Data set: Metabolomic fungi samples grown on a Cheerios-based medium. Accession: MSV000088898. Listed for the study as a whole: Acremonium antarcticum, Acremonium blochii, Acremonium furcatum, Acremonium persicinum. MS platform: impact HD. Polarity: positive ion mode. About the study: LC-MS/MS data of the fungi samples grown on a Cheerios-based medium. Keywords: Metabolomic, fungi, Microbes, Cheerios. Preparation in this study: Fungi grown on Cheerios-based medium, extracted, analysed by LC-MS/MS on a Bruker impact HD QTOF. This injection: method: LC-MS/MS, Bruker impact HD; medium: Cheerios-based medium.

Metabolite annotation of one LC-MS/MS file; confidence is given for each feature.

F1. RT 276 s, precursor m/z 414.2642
VS (above 50% of base peak)	414.264 [precursor]
M (5-20%)	206.081 [C11H12NO3+] / 207.088
W (below 5%)	107.086 / 119.085 [C9H11+] / 121.101 [C9H13+] / 133.101 / 135.117 [C10H15+] / 163.038 [C9H7O3+] / 177.018 [C9H5O4+] / 179.033 [C9H7O4+] / 179.093 / 189.163 [C14H21+] / 191.180 [C14H23+] / 194.082 / 205.050 [C11H9O4+] / 208.062 [C10H10NO4+] / 208.094 / 209.044 / 353.213 / 396.252 / 412.248
Which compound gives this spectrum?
C25H36NO4+; most likely C25H35NO4 as [M+H]+. No structure assigned. (p = 0.96)

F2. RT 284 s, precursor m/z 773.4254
VS (above 50% of base peak)	369.206 [C23H29O4+] / 385.201 [C23H29O5+]
S (20-50%)	370.209 / 386.205 / 387.217 [C23H31O5+] / 455.240 [C27H35O6+]
M (5-20%)	121.101 [C9H13+] / 179.034 [C9H7O4+] / 189.163 [C14H21+] / 190.171 / 191.177 / 207.065 [C11H11O4+] / 221.080 [C12H13O4+] / 273.116 [C9H21O9+] / 339.141 [C17H23O7+] / 341.158 [C17H25O7+] / 351.196 [C23H27O3+] / 367.190 [C23H27O4+] / 368.197 / 371.221 [C23H31O4+] / 383.222 [C24H31O4+] / 384.224 / 388.219 / 401.233 [C24H33O5+] / 456.248 / 755.416 [C46H59O9+ loss of H2O] / 756.424
W (below 5%)	135.116 [C10H15+] / 151.088 / 163.149 / 205.050 [C11H9O4+] / 372.224 / 413.231 / 737.408 [C46H57O8+ loss of 2 H2O] / 753.404 / 770.453
Which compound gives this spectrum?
Ion formula C46H61O10+; adduct and structure open. (p = 0.94)

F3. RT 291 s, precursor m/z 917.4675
VS (above 50% of base peak)	367.191 [C23H27O4+] / 369.205 [C23H29O4+] / 385.200 [C23H29O5+]
S (20-50%)	187.149 [C14H19+] / 368.193 / 370.209 / 386.203 / 413.235 / 415.248 [C25H35O5+] / 487.234 / 501.249
M (5-20%)	119.086 [C9H11+] / 133.102 [C10H13+] / 179.034 [C9H7O4+] / 181.050 [C9H9O4+] / 188.154 / 189.164 [C14H21+] / 207.066 [C11H11O4+] / 207.175 [C14H23O+] / 273.114 / 349.181 [C23H25O3+] / 351.197 [C23H27O3+] / 353.212 [C23H29O3+] / 371.221 [C23H31O4+] / 414.236 / 416.252 / 427.210 [C25H31O6+] / 429.230 / 430.236 / 488.233 / 502.254 / 555.256 [C31H39O9+]
W (below 5%)	121.100 [C9H13+] / 190.168 / 191.178 [C14H23+] / 428.213
Best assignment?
Ion formula C52H69O14+; adduct and structure open. (p = 0.95)

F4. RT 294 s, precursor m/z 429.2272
VS (above 50% of base peak)	179.034 [C9H7O4+]
S (20-50%)	121.101 [C9H13+] / 135.117 [C10H15+] / 189.164 [C14H21+] / 190.171 / 191.178 [C14H23+] / 207.066 [C11H11O4+] / 369.208 [C23H29O4+ loss of C2H4O2]
M (5-20%)	93.069 [C7H9+] / 95.086 [C7H11+] / 107.085 [C8H11+] / 109.101 [C8H13+] / 119.085 [C9H11+] / 133.102 [C10H13+] / 135.080 / 147.117 [C11H15+] / 149.132 [C11H17+] / 151.039 [C8H7O3+] / 163.039 [C9H7O3+] / 163.149 [C12H19+] / 175.148 [C13H19+] / 180.038 / 181.046 / 193.049 / 221.082 [C12H13O4+] / 247.096 / 273.115 / 351.195 [C23H27O3+ loss of C2H6O3] / 370.210
W (below 5%)	122.105 / 123.081 / 187.149 [C14H19+] / 259.098 [C15H15O4+ loss of C10H18O2] / 261.111 / 285.109 [C17H17O4+ loss of C8H16O2] / 299.125 [C18H19O4+ loss of C7H14O2]
What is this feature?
Level 3: C25H32O6 | [M+H]+ | CC(=O)OC1CCC2(C)C(CCC(C)C23Cc2c(O)cc4c(c2O3)COC4=O)C1(C)C or isomer. Class: Organoheterocyclic compounds > Isocoumarans. Co-elutes with F3, which gives this ion as a fragment: possibly formed in the source.

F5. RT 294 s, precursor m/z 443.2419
VS (above 50% of base peak)	193.050 [C10H9O4+]
S (20-50%)	179.034 [C9H7O4+] / 189.164 [C14H21+] / 195.065 [C10H11O4+] / 383.222 [C24H31O4+ loss of C2H4O2]
M (5-20%)	109.101 [C8H13+] / 119.085 [C9H11+] / 121.101 [C9H13+] / 133.101 [C10H13+] / 163.039 [C9H7O3+] / 190.169 / 191.179 [C14H23+] / 194.053 / 217.049 [C12H9O4+] / 247.096 [C14H15O4+ loss of C12H20O2] / 443.243 [precursor]
W (below 5%)	95.085 / 105.070 / 107.085 [C8H11+] / 135.042 / 135.116 / 147.118 [C11H15+] / 165.054 [C9H9O3+] / 180.039 / 187.149 / 215.073 / 219.064 / 231.064 / 233.080 [C13H13O4+] / 351.198 / 384.223
Identity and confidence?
Ion formula C26H35O6+; adduct and structure open. (p = 0.99)

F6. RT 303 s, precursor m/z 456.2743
VS (above 50% of base peak)	206.081 [C11H12NO3+] / 396.254 [C25H34NO3+ loss of C2H4O2]
S (20-50%)	244.098 [C14H14NO3+] / 246.113 [C14H16NO3+] / 397.257 / 456.275 [precursor]
M (5-20%)	187.077 / 189.164 / 191.179 [C14H23+] / 207.085 / 218.082 [C12H12NO3+] / 245.100 / 258.113 [C15H16NO3+ loss of C12H22O2] / 272.129 / 286.144 [C17H20NO3+ loss of C10H18O2]
W (below 5%)	109.102 / 179.034 / 230.082 [C13H12NO3+] / 247.115 / 284.127
What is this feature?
Level 3: related to the [M+H]+ ion of Stachybomycin E, CC(=O)OC1CCC2(C)C(CCC(C)C23Cc2c(O)cc4c(c2O3)CNC4=O)C1(C)C, with +C2H4 (+28.0313 Da). That gives C27H37NO5 ([M+H]+). The scaffold is a hypothesis.

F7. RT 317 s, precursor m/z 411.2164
VS (above 50% of base peak)	163.039 [C9H7O3+] / 351.195 [C23H27O3+ loss of C2H4O2]
S (20-50%)	133.101 [C10H13+] / 352.199
M (5-20%)	109.102 / 119.086 [C9H11+] / 121.101 [C9H13+] / 145.100 [C11H13+] / 164.042 / 165.053 [C9H9O3+] / 175.041 / 175.149 [C13H19+] / 177.054 [C10H9O3+] / 187.148 [C14H19+] / 189.054 [C11H9O3+] / 189.162 [C14H21+] / 191.180 [C14H23+] / 203.070 [C12H11O3+] / 229.087 [C14H13O3+ loss of C11H18O2] / 243.104 / 255.103 [C16H15O3+ loss of C9H16O2] / 257.117 [C16H17O3+ loss of C9H14O2] / 271.135 / 295.135 / 309.152 / 353.203 / 409.199
W (below 5%)	107.086 [C8H11+] / 123.080 [C8H11O+] / 135.043 [C8H7O2+] / 159.117 [C12H15+] / 181.049 [C9H9O4+] / 191.071 [C11H11O3+] / 205.086 [C12H13O3+] / 231.100 [C14H15O3+ loss of C11H16O2] / 244.102
What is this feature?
Ion formula C25H31O5+; adduct and structure open. (p = 1.00)

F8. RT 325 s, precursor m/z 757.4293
VS (above 50% of base peak)	369.207 [C23H29O4+]
S (20-50%)	189.164 [C14H21+] / 370.210 / 371.221 [C23H31O4+] / 385.201 [C23H29O5+] / 387.218 [C23H31O5+] / 529.223 [C32H33O7+] / 739.421 [C46H59O8+ loss of H2O] / 755.417
M (5-20%)	121.101 [C9H13+] / 163.148 [C12H19+] / 179.035 / 190.170 / 191.179 [C14H23+] / 207.064 [C11H11O4+] / 273.113 [C16H17O4+] / 367.191 [C23H27O4+] / 372.226 / 386.203 / 388.220 / 513.227 [C32H33O6+] / 530.227 / 531.241 / 547.235 [C32H35O8+] / 737.405 / 740.424 / 754.431 / 757.425 [precursor]
W (below 5%)	184.072 / 187.148 / 351.197 [C23H27O3+] / 353.211 / 511.212 [C32H31O6+] / 548.239 / 721.406 [C46H57O7+ loss of 2 H2O] / 738.408
Identity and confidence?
C46H61O9+; most likely C46H60O9 as [M+H]+. No structure assigned. (p = 0.90)

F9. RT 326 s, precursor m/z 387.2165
VS (above 50% of base peak)	179.034 [C9H7O4+]
S (20-50%)	189.165 / 190.172 / 207.067
M (5-20%)	95.085 [C7H11+] / 107.087 / 109.102 [C8H13+] / 119.086 [C9H11+] / 121.101 [C9H13+] / 123.042 / 123.080 [C8H11O+] / 133.101 [C10H13+] / 135.081 [C9H11O+] / 135.117 [C10H15+] / 137.063 / 147.117 [C11H15+] / 149.133 [C11H17+] / 151.039 [C8H7O3+] / 163.038 [C9H7O3+] / 163.151 / 175.147 [C13H19+] / 180.040 / 191.181 [C14H23+ loss of C9H8O5] / 221.082 / 273.114 / 369.208 [C23H29O4+ loss of H2O] / 370.211
W (below 5%)	113.061 / 123.116 / 137.133 / 139.075 [C8H11O2+] / 169.084 / 176.150 / 179.071 / 255.119 / 285.110 [C17H17O4+ loss of C6H14O]
Best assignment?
Ion formula C23H31O5+; adduct and structure open. (p = 1.00) Possibly an in-source product of F8.

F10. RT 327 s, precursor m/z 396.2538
VS (above 50% of base peak)	206.082 [C11H12NO3+ loss of C14H22] / 244.097 [C14H14NO3+ loss of C11H20] / 272.129 [C16H18NO3+ loss of C9H16]
S (20-50%)	245.103 / 246.112 [C14H16NO3+ loss of C11H18] / 260.129 [C15H18NO3+ loss of C10H16] / 396.254 [precursor]
M (5-20%)	95.087 / 175.075 [C11H11O2+] / 194.081 [C10H12NO3+] / 201.091 [C13H13O2+ loss of C12H21NO] / 207.086 / 218.082 [C12H12NO3+ loss of C13H22] / 220.097 [C12H14NO3+ loss of C13H20] / 230.082 [C13H12NO3+ loss of C12H22] / 232.098 / 258.111 [C15H16NO3+ loss of C10H18] / 261.131 / 273.131 / 284.129 [C17H18NO3+ loss of C8H16] / 286.144 [C17H20NO3+ loss of C8H14] / 328.191 [C20H26NO3+ loss of C5H8]
W (below 5%)	81.071 / 121.100 [C9H13+] / 124.075 / 135.117 [C10H15+] / 137.133 [C10H17+] / 161.058 [C10H9O2+] / 178.088 / 189.055 / 189.091 [C12H13O2+] / 216.065 [C12H10NO3+ loss of C13H24] / 270.113 [C16H16NO3+ loss of C9H18] / 298.145 / 312.161 / 329.191
Which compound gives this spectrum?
C25H34NO3+; most likely C25H33NO3 as [M+H]+. No structure assigned. (p = 0.97)

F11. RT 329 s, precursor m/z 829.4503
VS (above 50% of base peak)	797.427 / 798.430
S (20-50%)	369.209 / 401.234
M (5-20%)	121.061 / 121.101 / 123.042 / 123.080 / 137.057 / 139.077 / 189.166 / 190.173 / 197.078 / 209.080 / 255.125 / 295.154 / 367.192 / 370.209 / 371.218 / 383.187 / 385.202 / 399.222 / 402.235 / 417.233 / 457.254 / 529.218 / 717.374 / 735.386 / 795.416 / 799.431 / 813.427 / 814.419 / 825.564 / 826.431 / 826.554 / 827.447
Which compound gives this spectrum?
Unknown.

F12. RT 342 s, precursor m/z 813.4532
VS (above 50% of base peak)	781.430 [C48H61O9+ loss of CH4O]
S (20-50%)	369.207 [C23H29O4+] / 782.436
M (5-20%)	189.164 [C14H21+] / 367.195 [C16H31O9+] / 370.211 / 385.202 [C23H29O5+] / 401.234 [C24H33O5+] / 443.247 / 513.228 [C32H33O6+] / 783.436 / 811.440
W (below 5%)	179.036 / 191.179 / 371.222 / 387.216 / 402.236 / 531.240
Identity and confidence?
C49H65O10+; most likely C49H64O10 as [M+H]+. No structure assigned. Likely class: Prenol lipids. (p = 0.90)

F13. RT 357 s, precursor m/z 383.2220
VS (above 50% of base peak)	109.065 [C7H9O+] / 181.050 [C9H9O4+]
S (20-50%)	153.055 [C8H9O3+] / 163.039 [C9H7O3+] / 193.050 [C10H9O4+ loss of C14H22]
M (5-20%)	79.055 [C6H7+] / 81.070 [C6H9+] / 97.064 [C6H9O+] / 105.068 [C8H9+] / 107.049 [C7H7O+] / 119.086 [C9H11+] / 121.101 [C9H13+] / 125.060 [C7H9O2+] / 135.044 [C8H7O2+] / 137.060 [C8H9O2+] / 179.034 [C9H7O4+] / 182.053 / 187.077 / 189.054 [C11H9O3+ loss of C13H22O] / 200.047 / 201.054 [C12H9O3+ loss of C12H22O] / 215.071 [C13H11O3+ loss of C11H20O] / 227.071 [C14H11O3+ loss of C10H20O] / 229.087 [C14H13O3+ loss of C10H18O] / 233.082 / 241.086 [C15H13O3+ loss of C9H18O] / 269.116 [C17H17O3+ loss of C7H14O] / 351.195 [C23H27O3+ loss of CH4O]
W (below 5%)	107.086 [C8H11+] / 133.102 [C10H13+] / 171.068 / 199.072 / 203.070 [C12H11O3+ loss of C12H20O] / 213.055 [C13H9O3+ loss of C11H22O] / 219.065 [C12H11O4+ loss of C12H20] / 283.134 [C18H19O3+ loss of C6H12O]
Identity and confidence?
Ion formula C24H31O4+; adduct and structure open. (p = 0.98)

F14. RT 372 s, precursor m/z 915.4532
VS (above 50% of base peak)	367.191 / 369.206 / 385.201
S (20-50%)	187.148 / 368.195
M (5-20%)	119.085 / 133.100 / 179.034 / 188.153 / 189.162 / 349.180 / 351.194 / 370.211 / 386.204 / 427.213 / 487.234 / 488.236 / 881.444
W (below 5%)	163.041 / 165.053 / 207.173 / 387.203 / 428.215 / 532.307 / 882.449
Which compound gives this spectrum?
Unknown.

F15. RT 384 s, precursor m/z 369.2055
VS (above 50% of base peak)	179.034 [C9H7O4+ loss of C14H22]
S (20-50%)	81.071 [C6H9+] / 151.039 [C8H7O3+] / 163.040 [C9H7O3+] / 217.049 [C12H9O4+ loss of C11H20] / 219.064 [C12H11O4+ loss of C11H18]
M (5-20%)	95.085 [C7H11+] / 107.086 [C8H11+] / 109.102 [C8H13+] / 119.086 [C9H11+] / 121.101 [C9H13+] / 123.042 / 123.081 [C8H11O+] / 133.103 / 135.080 [C9H11O+] / 135.117 [C10H15+] / 147.082 / 149.059 [C9H9O2+] / 180.037 / 187.040 [C11H7O3+ loss of C12H22O] / 189.167 / 191.178 [C14H23+ loss of C9H6O4] / 193.049 [C10H9O4+ loss of C13H20] / 199.072 / 203.036 / 218.052 / 227.070 [C14H11O3+ loss of C9H18O] / 237.112 [C13H17O4+ loss of C10H12] / 245.080 [C14H13O4+ loss of C9H16] / 257.084 / 369.205 [precursor]
W (below 5%)	105.072 / 121.065 [C8H9O+] / 137.131 / 147.118 [C11H15+] / 189.055 [C11H9O3+ loss of C12H20O]
What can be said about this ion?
Ion formula C23H29O4+; adduct and structure open. (p = 0.98).
Structure candidates, most likely first: CC(C)=CCCC(C)=CCCC1(C)Oc2cc3c(c(O)c2CC1O)COC3=O as [M+H-H2O]+ (0.19) | CC(C)=CCCC(C)=CCCC1(C)C=Cc2c(cc3c(c2O)C(=O)OC3)O1 as [M+H]+ (0.10) | CC(C)=CCCC(C)=CCCC1(C)Oc2c(C=O)c(C=O)cc(O)c2CC1O as [M+H-H2O]+ (0.06) | not listed (0.65)
